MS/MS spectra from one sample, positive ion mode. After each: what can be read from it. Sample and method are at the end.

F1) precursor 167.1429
**above 60% of base peak** 93.070 [C7H9+ (C4H10O lost)],79.054 [C6H7+ (C5H12O lost)],85.065 [C5H9O+ (C6H10 lost)]
**25-60%** 81.070 [C6H9+ (C5H10O lost)],95.085 [C7H11+ (C4H8O lost)],121.101
**5-25%** 167.143 [C11H19O+ precursor],83.049 [C5H7O+ (C6H12 lost)],83.086 [C6H11+ (C5H8O lost)],84.960
Interpretation: The ion is C11H19O+. Confidence 1.00. Eluted at 10.7 min.

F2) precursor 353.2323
**above 60% of base peak** 289.179 [C18H25O3+ (C2H8O2 lost)],109.065 [C7H9O+],93.070 [C7H9+],307.189 [C18H27O4+ (C2H6O lost)],95.085 [C7H11+],121.065 [C8H9O+],107.085 [C8H11+]
**25-60%** 81.070 [C6H9+],79.054 [C6H7+],125.096 [C8H13O+]
Interpretation: The ion is C20H33O5+. Confidence 1.00. Eluted at 10.7 min.

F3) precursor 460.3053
**above 60% of base peak** 120.081 [C8H10N+],460.306 [C27H42NO5+ precursor]
**25-60%** 166.086 [C9H12NO2+],277.216 [C18H29O2+],295.226 [C18H31O3+],442.296 [C27H40NO4+ (H2O lost)]
**5-25%** 414.300 [C26H40NO3+ (CH2O2 lost)],81.070 [C6H9+],93.070 [C7H9+],109.101 [C8H13+]
Interpretation: Likely formula C27H41NO5 ([M+H]+, ion C27H42NO5+). Likely class: Carboxylic acids and derivatives. Confidence 0.76. Eluted at 10.7 min.

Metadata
Sample origin: Solanum lycopersicum
Acquired on: Q Exactive
Preparation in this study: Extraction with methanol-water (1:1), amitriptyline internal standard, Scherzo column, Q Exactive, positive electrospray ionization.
Material: Seedling
Method: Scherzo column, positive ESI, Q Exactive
Time: 48h
Extract: methanol-water (1:1)
Study: Tomato Endophyte Positive Mode
Keywords: Tomato, Endophyte
